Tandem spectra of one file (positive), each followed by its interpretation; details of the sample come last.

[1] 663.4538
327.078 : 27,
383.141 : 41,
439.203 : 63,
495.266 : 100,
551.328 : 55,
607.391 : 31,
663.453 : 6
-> Tris(2,4-di-tert-butylphenyl)phosphate, C42H63O4P, [M+H]+, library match (level 2). SMILES CC(C)(C)c1ccc(OP(=O)(Oc2ccc(C(C)(C)C)cc2C(C)(C)C)Oc2ccc(C(C)(C)C)cc2C(C)(C)C)c(C(C)(C)C)c1 Isomers are not excluded. Compound class: Organic acids and derivatives > Organic phosphoric acids and derivatives. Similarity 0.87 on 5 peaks. Retention 11.0 min.
Annotated peaks: 383.141 C22H24O4P+; 439.203 C26H32O4P+; 495.266 C30H40O4P+; 551.328 C34H48O4P+; 607.391 C38H56O4P+ loss of C4H8; 663.453 precursor

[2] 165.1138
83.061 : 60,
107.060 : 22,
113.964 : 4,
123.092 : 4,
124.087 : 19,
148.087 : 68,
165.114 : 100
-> Ion formula C8H13N4+; adduct and structure open. Retention 13.1 min.
Annotated peaks: 83.061 C4H7N2+ loss of C4H6N2; 107.060 C6H7N2+ loss of C2H6N2; 123.092 C7H11N2+ loss of CH2N2; 124.087 C6H10N3+ loss of C2H3N; 148.087 C8H10N3+ loss of NH3; 165.114 precursor

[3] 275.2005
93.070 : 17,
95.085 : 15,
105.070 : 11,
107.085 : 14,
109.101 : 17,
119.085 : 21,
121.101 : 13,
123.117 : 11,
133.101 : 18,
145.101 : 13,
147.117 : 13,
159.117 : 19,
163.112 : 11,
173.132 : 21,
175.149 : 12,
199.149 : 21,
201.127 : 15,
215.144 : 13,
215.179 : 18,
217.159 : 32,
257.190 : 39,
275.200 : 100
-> Ion formula C18H27O2+; adduct and structure open. Retention 10.0 min.
Annotated peaks: 93.070 C7H9+; 95.085 C7H11+; 105.070 C8H9+; 107.085 C8H11+; 109.101 C8H13+; 119.085 C9H11+; 123.117 C9H15+; 147.117 C11H15+; 163.112 C11H15O+; 173.132 C13H17+; 175.149 C13H19+; 199.149 C15H19+ loss of C3H8O2; 201.127 C14H17O+ loss of C4H10O; 215.144 C15H19O+ loss of C3H8O; 215.179 C16H23+ loss of C2H4O2; 217.159 C15H21O+ loss of C3H6O; 257.190 C18H25O+ loss of H2O; 275.200 precursor

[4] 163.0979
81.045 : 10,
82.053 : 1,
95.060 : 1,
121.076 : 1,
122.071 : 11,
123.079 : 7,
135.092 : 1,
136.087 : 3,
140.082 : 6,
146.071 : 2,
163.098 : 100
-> Ion formula C8H11N4+; adduct and structure open. Retention 13.0 min.
Annotated peaks: 81.045 C4H5N2+ loss of C4H6N2; 95.060 C5H7N2+ loss of C3H4N2; 121.076 C7H9N2+ loss of CH2N2; 122.071 C6H8N3+ loss of C2H3N; 123.079 C6H9N3+•; 136.087 C7H10N3+ loss of HCN; 146.071 C8H8N3+ loss of NH3; 163.098 precursor

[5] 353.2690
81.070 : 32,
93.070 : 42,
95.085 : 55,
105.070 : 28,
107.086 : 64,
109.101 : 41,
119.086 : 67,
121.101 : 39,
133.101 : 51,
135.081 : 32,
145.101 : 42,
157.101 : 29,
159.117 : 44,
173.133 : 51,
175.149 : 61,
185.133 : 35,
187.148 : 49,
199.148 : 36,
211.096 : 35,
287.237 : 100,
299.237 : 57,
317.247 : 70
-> Likely formula C21H36O4 ([M+H]+, ion C21H37O4+). Retention 9.9 min.
Annotated peaks: 81.070 C6H9+; 93.070 C7H9+; 95.085 C7H11+; 105.070 C8H9+; 107.086 C8H11+; 109.101 C8H13+; 119.086 C9H11+; 135.081 C9H11O+; 157.101 C12H13+; 173.133 C13H17+; 175.149 C13H19+; 185.133 C14H17+; 187.148 C14H19+; 211.096 C11H15O4+; 287.237 C20H31O+ loss of CH6O3; 299.237 C21H31O+ loss of 3 H2O; 317.247 C21H33O2+ loss of 2 H2O

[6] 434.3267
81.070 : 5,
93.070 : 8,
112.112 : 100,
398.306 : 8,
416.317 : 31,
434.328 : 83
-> Ion formula C26H44NO4+; adduct and structure open. Likely class: Steroids and steroid derivatives. Retention 10.0 min.
Annotated peaks: 81.070 C6H9+; 93.070 C7H9+; 112.112 C7H14N+; 398.306 C26H40NO2+ loss of 2 H2O; 416.317 C26H42NO3+ loss of H2O; 434.328 precursor

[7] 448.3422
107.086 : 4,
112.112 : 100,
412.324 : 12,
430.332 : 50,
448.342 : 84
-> Ion formula C27H46NO4+; adduct and structure open. Likely class: Steroids and steroid derivatives. Retention 10.1 min.
Annotated peaks: 107.086 C8H11+; 112.112 C7H14N+; 430.332 C27H44NO3+ loss of H2O; 448.342 precursor

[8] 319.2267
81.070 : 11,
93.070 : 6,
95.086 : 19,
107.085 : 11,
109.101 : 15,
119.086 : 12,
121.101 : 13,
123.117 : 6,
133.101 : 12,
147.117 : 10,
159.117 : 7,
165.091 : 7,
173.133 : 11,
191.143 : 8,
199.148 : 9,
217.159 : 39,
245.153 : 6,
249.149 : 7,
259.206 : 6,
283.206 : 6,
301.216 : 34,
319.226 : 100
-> Ion formula C20H31O3+; adduct and structure open. Retention 10.5 min.
Annotated peaks: 81.070 C6H9+; 93.070 C7H9+; 95.086 C7H11+; 107.085 C8H11+; 109.101 C8H13+; 119.086 C9H11+; 123.117 C9H15+; 147.117 C11H15+; 165.091 C10H13O2+; 173.133 C13H17+; 191.143 C13H19O+; 199.148 C15H19+; 217.159 C15H21O+; 245.153 C16H21O2+ loss of C4H10O; 249.149 C15H21O3+ loss of C5H10; 259.206 C18H27O+ loss of C2H4O2; 283.206 C20H27O+ loss of 2 H2O; 301.216 C20H29O2+ loss of H2O; 319.226 precursor

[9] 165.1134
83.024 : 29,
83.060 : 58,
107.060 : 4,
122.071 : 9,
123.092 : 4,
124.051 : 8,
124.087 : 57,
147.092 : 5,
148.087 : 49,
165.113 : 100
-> Ion formula C8H13N4+; adduct and structure open. Retention 12.8 min.
Annotated peaks: 83.060 C4H7N2+ loss of C4H6N2; 107.060 C6H7N2+ loss of C2H6N2; 122.071 C6H8N3+ loss of C2H5N; 123.092 C7H11N2+ loss of CH2N2; 124.087 C6H10N3+ loss of C2H3N; 148.087 C8H10N3+ loss of NH3; 165.113 precursor

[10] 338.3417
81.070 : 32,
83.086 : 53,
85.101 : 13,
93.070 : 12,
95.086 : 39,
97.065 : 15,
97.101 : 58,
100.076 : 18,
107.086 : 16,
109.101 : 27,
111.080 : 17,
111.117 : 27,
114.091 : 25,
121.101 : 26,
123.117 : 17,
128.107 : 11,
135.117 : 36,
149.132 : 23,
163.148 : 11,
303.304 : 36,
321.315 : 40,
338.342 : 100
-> Ion formula C22H44NO+; adduct and structure open. Likely class: Fatty Acyls. Retention 11.5 min.
Annotated peaks: 81.070 C6H9+; 83.086 C6H11+; 85.101 C6H13+; 93.070 C7H9+; 95.086 C7H11+; 97.065 C6H9O+; 97.101 C7H13+; 100.076 C5H10NO+; 107.086 C8H11+; 109.101 C8H13+; 111.080 C7H11O+; 111.117 C8H15+; 114.091 C6H12NO+; 123.117 C9H15+; 128.107 C7H14NO+; 135.117 C10H15+; 149.132 C11H17+; 163.148 C12H19+; 303.304 C22H39+ loss of H2O + NH3; 321.315 C22H41O+ loss of NH3; 338.342 precursor

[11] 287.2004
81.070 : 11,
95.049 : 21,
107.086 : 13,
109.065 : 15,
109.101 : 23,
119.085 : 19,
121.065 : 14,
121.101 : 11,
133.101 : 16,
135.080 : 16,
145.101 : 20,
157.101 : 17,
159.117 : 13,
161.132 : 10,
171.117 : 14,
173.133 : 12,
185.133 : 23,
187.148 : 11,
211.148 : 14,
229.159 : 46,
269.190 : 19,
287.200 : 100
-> Ion formula C19H27O2+; adduct and structure open. Retention 10.4 min.
Annotated peaks: 81.070 C6H9+; 95.049 C6H7O+; 107.086 C8H11+; 109.065 C7H9O+; 109.101 C8H13+; 119.085 C9H11+; 121.065 C8H9O+; 135.080 C9H11O+; 157.101 C12H13+; 161.132 C12H17+; 171.117 C13H15+; 173.133 C13H17+; 185.133 C14H17+; 187.148 C14H19+; 211.148 C16H19+ loss of C3H8O2; 229.159 C16H21O+ loss of C3H6O; 269.190 C19H25O+ loss of H2O; 287.200 precursor

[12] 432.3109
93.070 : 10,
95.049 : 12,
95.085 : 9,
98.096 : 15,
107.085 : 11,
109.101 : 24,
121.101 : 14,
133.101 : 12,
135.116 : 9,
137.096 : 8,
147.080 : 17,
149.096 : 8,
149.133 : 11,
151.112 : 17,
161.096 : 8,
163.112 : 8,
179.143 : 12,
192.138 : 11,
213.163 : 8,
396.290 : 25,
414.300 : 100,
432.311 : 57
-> Ion formula C26H42NO4+; adduct and structure open. Retention 11.4 min.
Annotated peaks: 93.070 C7H9+; 95.049 C6H7O+; 95.085 C7H11+; 98.096 C6H12N+; 107.085 C8H11+; 109.101 C8H13+; 135.116 C10H15+; 137.096 C9H13O+; 147.080 C10H11O+; 149.096 C10H13O+; 149.133 C11H17+; 151.112 C10H15O+; 161.096 C11H13O+; 163.112 C11H15O+; 179.143 C12H19O+; 192.138 C12H18NO+; 213.163 C16H21+; 396.290 C26H38NO2+ loss of 2 H2O; 414.300 C26H40NO3+ loss of H2O; 432.311 precursor

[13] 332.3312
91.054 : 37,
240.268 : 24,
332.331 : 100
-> Benzyl-dimethyl-tetradecylammonium, CCCCCCCCCCCCCC[N+](C)(C)Cc1ccccc1 or a close isomer (C23H42N, [M]+). Likely class: Benzene and substituted derivatives. Retention 10.6 min.
Structure candidates for C23H42N [M]+, most likely first: Benzyl-dimethyl-tetradecylammonium, CCCCCCCCCCCCCC[N+](C)(C)Cc1ccccc1: 0.99; other: 0.01
Annotated peaks: 91.054 C7H7+; 240.268 C16H34N+ loss of C7H8; 332.331 precursor

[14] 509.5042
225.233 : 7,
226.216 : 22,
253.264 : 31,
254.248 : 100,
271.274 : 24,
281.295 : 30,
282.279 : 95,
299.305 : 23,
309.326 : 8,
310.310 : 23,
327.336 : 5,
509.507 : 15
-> Likely formula C32H64N2O2 ([M+H]+, ion C32H65N2O2+). Likely class: Fatty Acyls. Retention 12.0 min.
Structure candidates for C32H64N2O2 [M+H]+, most likely first: N-[2-(tetradecanoylamino)ethyl]hexadecanamide, CCCCCCCCCCCCCCCC(=O)NCCNC(=O)CCCCCCCCCCCCC: 0.50; other: 0.50
Annotated peaks: 225.233 C14H29N2+; 226.216 C14H28NO+; 253.264 C16H33N2+; 254.248 C16H32NO+; 271.274 C16H35N2O+; 281.295 C18H37N2+; 282.279 C18H36NO+; 299.305 C18H39N2O+; 309.326 C20H41N2+; 310.310 C20H40NO+; 327.336 C20H43N2O+; 509.507 precursor

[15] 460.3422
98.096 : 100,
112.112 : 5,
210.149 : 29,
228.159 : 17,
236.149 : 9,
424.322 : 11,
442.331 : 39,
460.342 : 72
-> Ion formula C28H46NO4+; adduct and structure open. Retention 10.3 min.
Annotated peaks: 98.096 C6H12N+; 112.112 C7H14N+; 210.149 C12H20NO2+; 228.159 C12H22NO3+; 424.322 C28H42NO2+ loss of 2 H2O; 442.331 C28H44NO3+ loss of H2O; 460.342 precursor

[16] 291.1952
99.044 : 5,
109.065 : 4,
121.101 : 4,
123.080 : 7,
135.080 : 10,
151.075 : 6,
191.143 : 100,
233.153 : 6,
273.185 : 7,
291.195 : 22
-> Ion formula C18H27O3+; adduct and structure open. Retention 9.9 min.
Annotated peaks: 99.044 C5H7O2+; 109.065 C7H9O+; 123.080 C8H11O+; 135.080 C9H11O+; 151.075 C9H11O2+; 191.143 C13H19O+; 233.153 C15H21O2+ loss of C3H6O; 273.185 C18H25O2+ loss of H2O; 291.195 precursor

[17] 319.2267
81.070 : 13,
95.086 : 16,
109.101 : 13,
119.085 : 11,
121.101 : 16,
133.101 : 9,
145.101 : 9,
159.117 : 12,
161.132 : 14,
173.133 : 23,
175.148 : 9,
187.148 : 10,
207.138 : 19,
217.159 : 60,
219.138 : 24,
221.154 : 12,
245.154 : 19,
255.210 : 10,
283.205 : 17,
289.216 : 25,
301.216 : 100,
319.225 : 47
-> Ion formula C20H31O3+; adduct and structure open. Retention 10.0 min.
Annotated peaks: 81.070 C6H9+; 95.086 C7H11+; 109.101 C8H13+; 119.085 C9H11+; 161.132 C12H17+; 173.133 C13H17+; 175.148 C13H19+; 187.148 C14H19+; 207.138 C13H19O2+; 217.159 C15H21O+; 219.138 C14H19O2+; 221.154 C14H21O2+ loss of C6H10O; 245.154 C16H21O2+ loss of C4H10O; 255.210 C19H27+ loss of CH2O2 + H2O; 283.205 C20H27O+ loss of 2 H2O; 289.216 C19H29O2+ loss of CH2O; 301.216 C20H29O2+ loss of H2O; 319.225 precursor

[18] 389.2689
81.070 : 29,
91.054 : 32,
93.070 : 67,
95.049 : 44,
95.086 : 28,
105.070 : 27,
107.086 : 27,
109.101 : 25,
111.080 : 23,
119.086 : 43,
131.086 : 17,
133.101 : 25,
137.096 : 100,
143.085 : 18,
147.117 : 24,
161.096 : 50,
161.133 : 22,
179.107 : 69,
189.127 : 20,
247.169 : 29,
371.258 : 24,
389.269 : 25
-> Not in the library, but it fragments like 5-[2-(furan-3-yl)ethyl]-8-hydroxy-5,6,8a-trimethyl-3,4,4a,6,7,8-hexahydronaphthalene-1-carboxylic acid (CC1CC(O)C2(C)C(C(=O)O)=CCCC2C1(C)CCc1ccoc1) offset by +56.0626 = +C4H8. Likely C24H36O4, observed as [M+H]+. The formula is firmer than the structure. Retention 10.7 min.
Annotated peaks: 81.070 C6H9+; 91.054 C7H7+; 93.070 C7H9+; 95.049 C6H7O+; 95.086 C7H11+; 105.070 C8H9+; 107.086 C8H11+; 109.101 C8H13+; 119.086 C9H11+; 131.086 C10H11+; 137.096 C9H13O+; 143.085 C11H11+; 147.117 C11H15+; 161.096 C11H13O+; 161.133 C12H17+; 189.127 C13H17O+; 389.269 precursor

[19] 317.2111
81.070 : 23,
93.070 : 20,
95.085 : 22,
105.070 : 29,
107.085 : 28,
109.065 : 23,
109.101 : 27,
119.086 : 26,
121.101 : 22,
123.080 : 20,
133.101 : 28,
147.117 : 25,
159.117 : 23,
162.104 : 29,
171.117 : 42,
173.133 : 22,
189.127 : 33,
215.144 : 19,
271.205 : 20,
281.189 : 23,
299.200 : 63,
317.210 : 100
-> Ion formula C20H29O3+; adduct and structure open. Retention 10.0 min.
Annotated peaks: 81.070 C6H9+; 93.070 C7H9+; 95.085 C7H11+; 105.070 C8H9+; 107.085 C8H11+; 109.065 C7H9O+; 109.101 C8H13+; 119.086 C9H11+; 123.080 C8H11O+; 147.117 C11H15+; 162.104 C11H14O+•; 171.117 C13H15+; 173.133 C13H17+; 189.127 C13H17O+; 215.144 C15H19O+; 271.205 C19H27O+ loss of CH2O2; 281.189 C20H25O+ loss of 2 H2O; 299.200 C20H27O2+ loss of H2O; 317.210 precursor

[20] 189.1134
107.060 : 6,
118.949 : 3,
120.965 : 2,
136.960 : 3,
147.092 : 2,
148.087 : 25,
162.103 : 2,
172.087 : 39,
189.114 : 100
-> Ion formula C10H13N4+; adduct and structure open. Retention 12.9 min.
Annotated peaks: 107.060 C6H7N2+ loss of C4H6N2; 147.092 C9H11N2+ loss of CH2N2; 148.087 C8H10N3+ loss of C2H3N; 162.103 C9H12N3+ loss of HCN; 172.087 C10H10N3+ loss of NH3; 189.114 precursor

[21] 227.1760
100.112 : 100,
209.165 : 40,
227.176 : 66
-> Ion formula C12H23N2O2+; adduct and structure open. Retention 13.5 min.
Annotated peaks: 100.112 C6H14N+; 209.165 C12H21N2O+ loss of H2O; 227.176 precursor

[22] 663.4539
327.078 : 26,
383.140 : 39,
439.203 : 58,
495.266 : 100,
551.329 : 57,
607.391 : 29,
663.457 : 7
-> C42H63O4P, seen as [M+H]+. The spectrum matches Tris(2,4-di-tert-butylphenyl)phosphate, CC(C)(C)c1ccc(OP(=O)(Oc2ccc(C(C)(C)C)cc2C(C)(C)C)Oc2ccc(C(C)(C)C)cc2C(C)(C)C)c(C(C)(C)C)c1 (MSI level 2). Isomers are not excluded. Class: Organic phosphoric acids and derivatives. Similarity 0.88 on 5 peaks. Retention 10.9 min.
Annotated peaks: 383.140 C22H24O4P+; 439.203 C26H32O4P+; 495.266 C30H40O4P+; 551.329 C34H48O4P+; 607.391 C38H56O4P+ loss of C4H8; 663.457 precursor

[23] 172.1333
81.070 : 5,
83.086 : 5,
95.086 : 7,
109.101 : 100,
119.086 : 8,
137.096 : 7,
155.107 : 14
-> Ion formula C9H18NO2+; adduct and structure open. Retention 10.8 min.
Annotated peaks: 81.070 C6H9+ loss of C3H9NO2; 83.086 C6H11+ loss of C3H7NO2; 95.086 C7H11+ loss of C2H7NO2; 109.101 C8H13+ loss of CH5NO2; 119.086 C9H11+ loss of 2 H2O + NH3; 137.096 C9H13O+ loss of H2O + NH3; 155.107 C9H15O2+ loss of NH3

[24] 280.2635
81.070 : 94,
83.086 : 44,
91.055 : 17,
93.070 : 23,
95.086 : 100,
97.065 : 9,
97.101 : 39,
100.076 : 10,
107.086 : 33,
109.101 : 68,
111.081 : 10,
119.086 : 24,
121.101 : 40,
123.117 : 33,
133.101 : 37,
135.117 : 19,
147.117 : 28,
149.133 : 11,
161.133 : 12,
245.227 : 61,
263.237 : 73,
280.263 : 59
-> Ion formula C18H34NO+; adduct and structure open. Retention 10.4 min.
Annotated peaks: 81.070 C6H9+; 83.086 C6H11+; 91.055 C7H7+; 93.070 C7H9+; 95.086 C7H11+; 97.065 C6H9O+; 97.101 C7H13+; 100.076 C5H10NO+; 107.086 C8H11+; 109.101 C8H13+; 111.081 C7H11O+; 119.086 C9H11+; 123.117 C9H15+; 135.117 C10H15+; 147.117 C11H15+; 149.133 C11H17+; 245.227 C18H29+ loss of H2O + NH3; 263.237 C18H31O+ loss of NH3; 280.263 precursor

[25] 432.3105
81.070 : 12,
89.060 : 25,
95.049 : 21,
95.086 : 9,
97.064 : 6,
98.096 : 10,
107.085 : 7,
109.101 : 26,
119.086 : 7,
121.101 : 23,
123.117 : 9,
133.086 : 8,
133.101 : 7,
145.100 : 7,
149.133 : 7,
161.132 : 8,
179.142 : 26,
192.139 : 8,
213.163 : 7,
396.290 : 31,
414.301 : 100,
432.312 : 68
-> Ion formula C26H42NO4+; adduct and structure open. Retention 11.0 min.
Annotated peaks: 81.070 C6H9+; 95.049 C6H7O+; 95.086 C7H11+; 97.064 C6H9O+; 98.096 C6H12N+; 107.085 C8H11+; 109.101 C8H13+; 119.086 C9H11+; 123.117 C9H15+; 149.133 C11H17+; 161.132 C12H17+; 179.142 C12H19O+; 192.139 C12H18NO+; 213.163 C16H21+; 396.290 C26H38NO2+ loss of 2 H2O; 414.301 C26H40NO3+ loss of H2O; 432.312 precursor

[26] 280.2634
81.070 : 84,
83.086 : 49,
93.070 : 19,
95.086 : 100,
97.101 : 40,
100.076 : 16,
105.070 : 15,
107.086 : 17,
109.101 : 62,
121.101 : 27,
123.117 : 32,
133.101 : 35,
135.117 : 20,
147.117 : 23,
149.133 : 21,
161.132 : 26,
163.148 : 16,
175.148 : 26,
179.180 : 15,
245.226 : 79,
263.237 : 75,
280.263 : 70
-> Ion formula C18H34NO+; adduct and structure open. Likely class: Fatty Acyls. Retention 10.5 min.
Annotated peaks: 81.070 C6H9+; 83.086 C6H11+; 93.070 C7H9+; 95.086 C7H11+; 97.101 C7H13+; 100.076 C5H10NO+; 105.070 C8H9+; 107.086 C8H11+; 109.101 C8H13+; 123.117 C9H15+; 135.117 C10H15+; 147.117 C11H15+; 149.133 C11H17+; 163.148 C12H19+; 179.180 C13H23+; 245.226 C18H29+ loss of H2O + NH3; 263.237 C18H31O+ loss of NH3; 280.263 precursor

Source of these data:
Source given for the study: environmental samples
Acquired on: Q Exactive
Method: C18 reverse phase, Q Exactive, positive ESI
Extract: solid phase extraction (PPL), methanol
Material: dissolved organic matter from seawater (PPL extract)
Study: Lab ETNP 2017 and 2018
